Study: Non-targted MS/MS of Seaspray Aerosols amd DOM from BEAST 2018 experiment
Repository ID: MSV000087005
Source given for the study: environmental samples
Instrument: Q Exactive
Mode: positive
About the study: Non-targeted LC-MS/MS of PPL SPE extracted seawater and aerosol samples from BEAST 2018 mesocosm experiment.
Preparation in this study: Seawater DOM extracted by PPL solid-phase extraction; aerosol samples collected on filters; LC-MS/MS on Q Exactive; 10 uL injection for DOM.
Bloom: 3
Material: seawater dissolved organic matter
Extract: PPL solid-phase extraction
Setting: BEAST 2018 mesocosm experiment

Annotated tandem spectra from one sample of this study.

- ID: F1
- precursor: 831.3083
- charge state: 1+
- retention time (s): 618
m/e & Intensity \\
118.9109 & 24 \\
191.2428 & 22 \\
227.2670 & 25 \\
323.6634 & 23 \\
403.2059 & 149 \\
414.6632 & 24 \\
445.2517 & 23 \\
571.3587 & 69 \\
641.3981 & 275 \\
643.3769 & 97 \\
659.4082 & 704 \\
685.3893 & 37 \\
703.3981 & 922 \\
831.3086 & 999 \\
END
Unknown.

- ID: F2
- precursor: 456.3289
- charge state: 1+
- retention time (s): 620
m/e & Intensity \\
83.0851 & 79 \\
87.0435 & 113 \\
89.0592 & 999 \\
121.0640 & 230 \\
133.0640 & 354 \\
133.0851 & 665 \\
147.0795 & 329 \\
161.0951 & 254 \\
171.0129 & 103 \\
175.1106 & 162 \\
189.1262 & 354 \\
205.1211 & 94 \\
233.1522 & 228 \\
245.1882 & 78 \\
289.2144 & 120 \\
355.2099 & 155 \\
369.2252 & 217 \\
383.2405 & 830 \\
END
Ion C25H46NO6+, likely [M+NH4]+ of C25H42O6; structure open.
Fragment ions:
83.0851: C6H11+
87.0435: C4H7O2+
121.0640: C8H9O+
133.0640: C9H9O+
147.0795: C10H11O+
161.0951: C11H13O+
175.1106: C12H15O+
189.1262: C13H17O+
205.1211: C13H17O2+
233.1522: C15H21O2+
245.1882: C17H25O+
355.2099: C19H31O6+
369.2252: C20H33O6+ (loss of C5H13N)
383.2405: C21H35O6+ (loss of C4H11N)

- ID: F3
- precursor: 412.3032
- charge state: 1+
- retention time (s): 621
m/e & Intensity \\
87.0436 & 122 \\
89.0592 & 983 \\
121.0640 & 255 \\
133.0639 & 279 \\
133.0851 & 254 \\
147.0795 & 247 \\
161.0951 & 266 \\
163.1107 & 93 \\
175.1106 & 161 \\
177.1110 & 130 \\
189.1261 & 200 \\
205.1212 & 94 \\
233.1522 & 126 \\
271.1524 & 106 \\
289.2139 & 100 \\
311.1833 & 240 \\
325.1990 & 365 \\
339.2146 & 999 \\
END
Composition C23H42NO5+; not identified further.
Fragment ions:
87.0436: C4H7O2+
121.0640: C8H9O+
133.0639: C9H9O+
147.0795: C10H11O+
161.0951: C11H13O+
163.1107: C11H15O+
175.1106: C12H15O+
189.1261: C13H17O+
205.1212: C13H17O2+
271.1524: C14H23O5+
311.1833: C17H27O5+
325.1990: C18H29O5+ (loss of C5H13N)
339.2146: C19H31O5+ (loss of C4H11N)

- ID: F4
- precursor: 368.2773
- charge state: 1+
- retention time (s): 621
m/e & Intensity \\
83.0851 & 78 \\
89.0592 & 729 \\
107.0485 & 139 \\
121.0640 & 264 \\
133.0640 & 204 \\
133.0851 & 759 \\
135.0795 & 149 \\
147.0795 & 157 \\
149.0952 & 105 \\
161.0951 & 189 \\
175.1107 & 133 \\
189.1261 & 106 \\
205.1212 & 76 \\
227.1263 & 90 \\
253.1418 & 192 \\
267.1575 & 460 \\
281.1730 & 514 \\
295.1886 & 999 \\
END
Ion C21H38NO4+, likely [M+NH4]+ of C21H34O4; structure open.
Fragment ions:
83.0851: C6H11+
107.0485: C7H7O+
121.0640: C8H9O+
133.0640: C9H9O+
135.0795: C9H11O+
147.0795: C10H11O+
149.0952: C10H13O+
161.0951: C11H13O+
175.1107: C12H15O+
189.1261: C13H17O+
227.1263: C12H19O4+
253.1418: C14H21O4+
267.1575: C15H23O4+
281.1730: C16H25O4+ (loss of C5H13N)
295.1886: C17H27O4+ (loss of C4H11N)

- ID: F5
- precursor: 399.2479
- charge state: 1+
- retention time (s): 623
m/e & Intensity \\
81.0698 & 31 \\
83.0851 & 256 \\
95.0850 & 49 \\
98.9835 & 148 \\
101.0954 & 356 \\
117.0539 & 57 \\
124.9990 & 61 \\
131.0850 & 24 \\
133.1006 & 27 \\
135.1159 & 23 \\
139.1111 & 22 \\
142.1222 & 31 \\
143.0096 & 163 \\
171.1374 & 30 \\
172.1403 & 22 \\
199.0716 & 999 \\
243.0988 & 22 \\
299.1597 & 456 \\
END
Formula C18H39O7P, ion [M+H]+. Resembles Tri(butoxyethyl)phosphate (CCCCOCCOP(=O)(OCCOCCCC)OCCOCCCC) but not peak for peak; possibly an isomer.
Fragment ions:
83.0851: C6H11+
98.9835: H4O4P+
101.0954: C6H13O+
124.9990: C2H6O4P+
143.0096: C2H8O5P+
199.0716: C6H16O5P+
299.1597: C12H28O6P+

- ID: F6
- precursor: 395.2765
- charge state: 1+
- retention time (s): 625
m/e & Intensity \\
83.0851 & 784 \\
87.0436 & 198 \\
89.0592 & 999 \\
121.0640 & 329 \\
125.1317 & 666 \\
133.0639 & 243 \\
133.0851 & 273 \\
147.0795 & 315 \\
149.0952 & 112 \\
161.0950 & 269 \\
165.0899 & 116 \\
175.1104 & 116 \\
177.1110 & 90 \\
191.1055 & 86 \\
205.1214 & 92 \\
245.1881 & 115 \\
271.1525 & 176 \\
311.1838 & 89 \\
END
Composition C23H39O5+; not identified further.
Fragment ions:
83.0851: C6H11+
87.0436: C4H7O2+
121.0640: C8H9O+
125.1317: C9H17+
133.0639: C9H9O+
147.0795: C10H11O+
149.0952: C10H13O+
161.0950: C11H13O+
165.0899: C10H13O2+
175.1104: C12H15O+
191.1055: C12H15O2+
205.1214: C13H17O2+
245.1881: C17H25O+
271.1525: C14H23O5+
311.1838: C17H27O5+ (loss of C6H12)

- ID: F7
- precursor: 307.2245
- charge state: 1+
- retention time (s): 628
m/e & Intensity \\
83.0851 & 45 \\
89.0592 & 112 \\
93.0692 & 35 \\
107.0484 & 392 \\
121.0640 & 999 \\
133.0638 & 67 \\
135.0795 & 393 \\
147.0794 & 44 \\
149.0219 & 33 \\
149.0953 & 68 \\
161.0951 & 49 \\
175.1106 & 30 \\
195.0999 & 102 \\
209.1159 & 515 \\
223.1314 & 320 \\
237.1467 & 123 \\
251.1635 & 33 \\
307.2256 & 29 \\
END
Composition C19H31O3+; not identified further.
Fragment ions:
83.0851: C6H11+
107.0484: C7H7O+
121.0640: C8H9O+
133.0638: C9H9O+
135.0795: C9H11O+
147.0794: C10H11O+
149.0953: C10H13O+
161.0951: C11H13O+
195.0999: C11H15O3+
209.1159: C12H17O3+ (loss of C7H14)
223.1314: C13H19O3+ (loss of C6H12)
237.1467: C14H21O3+ (loss of C5H10)
307.2256: C19H31O3+ (precursor)

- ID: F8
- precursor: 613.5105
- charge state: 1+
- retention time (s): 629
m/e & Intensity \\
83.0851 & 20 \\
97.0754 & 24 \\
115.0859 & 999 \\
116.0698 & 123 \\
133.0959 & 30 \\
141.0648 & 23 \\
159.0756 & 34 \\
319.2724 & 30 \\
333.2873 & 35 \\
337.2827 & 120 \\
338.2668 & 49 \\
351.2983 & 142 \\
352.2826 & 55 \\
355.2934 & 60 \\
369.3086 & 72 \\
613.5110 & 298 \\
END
Ion C35H69N2O6+, likely [M+H]+ of C35H68N2O6; structure open.
Chance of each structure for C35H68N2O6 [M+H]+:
CCCCCCCCCCCCCC(O)CC(=O)OC(CCCCCCCCCCC)CC(=O)NC(CCCN)C(=O)O (in silico) 0.20
not listed 0.80
Fragment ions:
115.0859: C5H11N2O+
116.0698: C5H10NO2+
337.2827: C20H37N2O2+
338.2668: C20H36NO3+
351.2983: C21H39N2O2+
352.2826: C21H38NO3+
355.2934: C20H39N2O3+
369.3086: C21H41N2O3+
613.5110: C35H69N2O6+ (precursor)

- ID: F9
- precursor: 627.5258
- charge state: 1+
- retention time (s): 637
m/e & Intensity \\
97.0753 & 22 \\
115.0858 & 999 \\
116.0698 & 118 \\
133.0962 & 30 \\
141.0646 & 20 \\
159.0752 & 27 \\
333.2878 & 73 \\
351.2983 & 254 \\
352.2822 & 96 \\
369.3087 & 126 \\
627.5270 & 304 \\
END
Ion C36H71N2O6+, likely [M+H]+ of C36H70N2O6; structure open.
Fragment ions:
115.0858: C5H11N2O+
116.0698: C5H10NO2+
333.2878: C21H37N2O+
351.2983: C21H39N2O2+
352.2822: C21H38NO3+
369.3087: C21H41N2O3+
627.5270: C36H71N2O6+ (precursor)

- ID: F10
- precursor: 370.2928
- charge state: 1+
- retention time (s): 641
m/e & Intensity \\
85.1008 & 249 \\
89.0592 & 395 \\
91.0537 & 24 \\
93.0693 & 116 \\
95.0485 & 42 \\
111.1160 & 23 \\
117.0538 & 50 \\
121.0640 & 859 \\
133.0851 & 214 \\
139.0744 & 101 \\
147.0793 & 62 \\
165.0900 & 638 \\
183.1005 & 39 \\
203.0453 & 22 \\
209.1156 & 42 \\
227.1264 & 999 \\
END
Ion C21H40NO4+, likely [M+NH4]+ of C21H36O4; structure open.
Chance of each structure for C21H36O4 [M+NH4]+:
CCCCCCC(C)(C)c1ccc(OCCOCCOCCO)cc1 0.29
not listed 0.71
Fragment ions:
85.1008: C6H13+
93.0693: C7H9+
95.0485: C6H7O+
117.0538: C5H9O3+
121.0640: C8H9O+
139.0744: C8H11O2+
147.0793: C10H11O+
165.0900: C10H13O2+
227.1264: C12H19O4+

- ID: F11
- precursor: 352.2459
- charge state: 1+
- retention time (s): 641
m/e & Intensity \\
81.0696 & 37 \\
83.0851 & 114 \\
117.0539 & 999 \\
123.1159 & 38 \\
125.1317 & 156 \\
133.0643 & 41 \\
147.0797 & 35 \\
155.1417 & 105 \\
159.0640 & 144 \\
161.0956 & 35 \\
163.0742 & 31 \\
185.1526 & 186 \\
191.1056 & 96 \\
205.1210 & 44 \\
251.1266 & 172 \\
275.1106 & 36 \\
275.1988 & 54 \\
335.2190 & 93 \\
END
Ion C20H34NO4+, likely [M+NH4]+ of C20H30O4; structure open.
Fragment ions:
83.0851: C6H11+
117.0539: C5H9O3+
125.1317: C9H17+
133.0643: C9H9O+
155.1417: C10H19O+
159.0640: C7H11O4+
185.1526: C11H21O2+
191.1056: C12H15O2+
205.1210: C13H17O2+
251.1266: C14H19O4+
275.1988: C18H27O2+ (loss of C2H7NO2)
335.2190: C20H31O4+ (loss of NH3)

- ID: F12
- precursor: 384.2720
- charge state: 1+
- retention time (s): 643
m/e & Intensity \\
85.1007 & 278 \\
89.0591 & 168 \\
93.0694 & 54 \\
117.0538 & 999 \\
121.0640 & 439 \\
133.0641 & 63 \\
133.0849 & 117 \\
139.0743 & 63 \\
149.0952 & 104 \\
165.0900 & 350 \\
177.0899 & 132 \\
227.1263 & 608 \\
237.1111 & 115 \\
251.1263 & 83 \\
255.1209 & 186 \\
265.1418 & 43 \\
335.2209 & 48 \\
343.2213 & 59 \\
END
Ion C21H38NO5+, likely [M+NH4]+ of C21H34O5; structure open.
Fragment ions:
85.1007: C6H13+
93.0694: C7H9+
117.0538: C5H9O3+
121.0640: C8H9O+
133.0641: C9H9O+
139.0743: C8H11O2+
149.0952: C10H13O+
165.0900: C10H13O2+
177.0899: C11H13O2+
227.1263: C12H19O4+
255.1209: C13H19O5+

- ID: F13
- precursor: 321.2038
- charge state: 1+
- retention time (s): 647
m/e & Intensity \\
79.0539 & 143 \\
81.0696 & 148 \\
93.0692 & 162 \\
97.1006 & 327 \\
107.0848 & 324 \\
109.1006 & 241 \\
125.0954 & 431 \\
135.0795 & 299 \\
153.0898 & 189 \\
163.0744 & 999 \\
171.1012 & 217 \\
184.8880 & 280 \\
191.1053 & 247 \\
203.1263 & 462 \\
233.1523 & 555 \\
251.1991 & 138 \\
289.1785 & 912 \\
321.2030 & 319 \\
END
Ion C19H29O4+, likely [M+H]+ of C19H28O4; structure open.
Fragment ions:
79.0539: C6H7+
81.0696: C6H9+
93.0692: C7H9+
97.1006: C7H13+
107.0848: C8H11+
109.1006: C8H13+
125.0954: C8H13O+
135.0795: C9H11O+
153.0898: C9H13O2+
163.0744: C10H11O2+
171.1012: C9H15O3+
191.1053: C12H15O2+
203.1263: C10H19O4+
233.1523: C15H21O2+ (loss of C4H8O2)
251.1991: C16H27O2+ (loss of C3H2O2)
289.1785: C18H25O3+ (loss of CH4O)
321.2030: C19H29O4+ (precursor)

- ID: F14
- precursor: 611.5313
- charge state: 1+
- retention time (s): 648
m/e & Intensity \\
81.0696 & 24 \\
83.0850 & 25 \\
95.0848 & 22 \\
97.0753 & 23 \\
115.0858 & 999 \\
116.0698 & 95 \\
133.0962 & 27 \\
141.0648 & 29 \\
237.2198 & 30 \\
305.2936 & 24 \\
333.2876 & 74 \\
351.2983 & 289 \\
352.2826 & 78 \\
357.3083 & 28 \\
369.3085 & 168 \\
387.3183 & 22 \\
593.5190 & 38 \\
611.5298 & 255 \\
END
Ion C36H71N2O5+, likely [M+H]+ of C36H70N2O5; structure open.
Chance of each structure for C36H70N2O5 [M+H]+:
CCCCCCCCCCCCCC(CC(=O)NC(CCCN)C(=O)O)OC(=O)CCCCCCCCCCCC(C)C (in silico) 0.08
CCCCCCCCCCCCCCC(=O)OC(CCCCCCCCCCCCC)CC(=O)NC(CCCN)C(=O)O (in silico) 0.03
CC(C)CCCCCCCCCCCC(=O)OC(CCCCCCCCCCC(C)C)CC(=O)NC(CCCN)C(=O)O (in silico) 0.03
not listed 0.86
Fragment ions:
115.0858: C5H11N2O+
116.0698: C5H10NO2+
333.2876: C21H37N2O+
351.2983: C21H39N2O2+
352.2826: C21H38NO3+
369.3085: C21H41N2O3+
611.5298: C36H71N2O5+ (precursor)

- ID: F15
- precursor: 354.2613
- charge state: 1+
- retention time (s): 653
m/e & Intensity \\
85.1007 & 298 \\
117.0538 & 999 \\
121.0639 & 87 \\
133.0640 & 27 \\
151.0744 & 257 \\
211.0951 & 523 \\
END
Composition C20H36NO4+; not identified further.
Fragment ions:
85.1007: C6H13+
117.0538: C5H9O3+
121.0639: C8H9O+
151.0744: C9H11O2+
211.0951: C11H15O4+

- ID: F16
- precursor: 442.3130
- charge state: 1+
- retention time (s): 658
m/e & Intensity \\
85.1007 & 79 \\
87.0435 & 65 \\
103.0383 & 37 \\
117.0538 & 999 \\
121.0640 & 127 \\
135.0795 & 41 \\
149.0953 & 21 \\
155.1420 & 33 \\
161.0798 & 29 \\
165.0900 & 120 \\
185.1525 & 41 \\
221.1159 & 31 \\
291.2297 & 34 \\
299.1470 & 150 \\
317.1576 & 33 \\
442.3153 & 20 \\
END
Ion C24H44NO6+, likely [M+NH4]+ of C24H40O6; structure open.
Chance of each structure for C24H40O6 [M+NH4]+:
CCCCCCCCCc1ccc(OCCOCCOCCOCC(=O)OC)cc1 0.43
CCCCCCC(C)(C)c1ccc(OCCOCCOCCOCC(=O)OC)cc1 (in silico) 0.04
not listed 0.53
Fragment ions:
85.1007: C6H13+
87.0435: C4H7O2+
117.0538: C5H9O3+
121.0640: C8H9O+
135.0795: C9H11O+
165.0900: C10H13O2+
185.1525: C11H21O2+
299.1470: C15H23O6+
442.3153: C24H44NO6+ (precursor)

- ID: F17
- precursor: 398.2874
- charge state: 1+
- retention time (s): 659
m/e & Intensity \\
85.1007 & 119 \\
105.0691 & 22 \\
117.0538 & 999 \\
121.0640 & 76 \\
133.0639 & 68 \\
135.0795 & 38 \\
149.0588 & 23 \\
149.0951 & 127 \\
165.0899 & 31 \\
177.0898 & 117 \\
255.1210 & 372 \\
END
Composition C22H40NO5+; not identified further.
Fragment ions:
85.1007: C6H13+
117.0538: C5H9O3+
121.0640: C8H9O+
133.0639: C9H9O+
149.0951: C10H13O+
177.0898: C11H13O2+
255.1210: C13H19O5+

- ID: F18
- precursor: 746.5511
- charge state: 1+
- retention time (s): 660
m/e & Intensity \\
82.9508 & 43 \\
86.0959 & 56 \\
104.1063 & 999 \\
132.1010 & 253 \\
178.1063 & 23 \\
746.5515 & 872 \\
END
Ion C44H76NO8+, likely [M+H]+ of C44H75NO8; structure open. Class: Glycerolipids.
Fragment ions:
86.0959: C5H12N+
104.1063: C5H14NO+
132.1010: C6H14NO2+
746.5515: C44H76NO8+ (precursor)

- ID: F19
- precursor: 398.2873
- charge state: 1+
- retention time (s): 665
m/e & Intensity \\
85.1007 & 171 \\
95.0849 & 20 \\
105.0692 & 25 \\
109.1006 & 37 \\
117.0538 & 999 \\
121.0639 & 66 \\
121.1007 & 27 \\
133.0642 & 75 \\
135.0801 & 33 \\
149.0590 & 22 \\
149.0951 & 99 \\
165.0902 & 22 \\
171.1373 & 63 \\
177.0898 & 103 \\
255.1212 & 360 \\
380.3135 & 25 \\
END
Ion C22H40NO5+, likely [M+NH4]+ of C22H36O5; structure open.
Fragment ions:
85.1007: C6H13+
117.0538: C5H9O3+
121.0639: C8H9O+
133.0642: C9H9O+
149.0951: C10H13O+
171.1373: C10H19O2+
177.0898: C11H13O2+
255.1212: C13H19O5+

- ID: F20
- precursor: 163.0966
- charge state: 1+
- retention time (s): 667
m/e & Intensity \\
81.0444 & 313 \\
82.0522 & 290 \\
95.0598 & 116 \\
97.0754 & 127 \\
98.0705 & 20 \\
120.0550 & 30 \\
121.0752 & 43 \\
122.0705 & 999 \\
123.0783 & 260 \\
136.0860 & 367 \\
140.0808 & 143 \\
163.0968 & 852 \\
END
Composition C8H11N4+; not identified further.
Fragment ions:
81.0444: C4H5N2+ (loss of C4H6N2)
95.0598: C5H7N2+ (loss of C3H4N2)
97.0754: C5H9N2+ (loss of C3H2N2)
121.0752: C7H9N2+ (loss of CH2N2)
122.0705: C6H8N3+ (loss of C2H3N)
123.0783: C6H9N3+•
136.0860: C7H10N3+ (loss of HCN)
163.0968: C8H11N4+ (precursor)
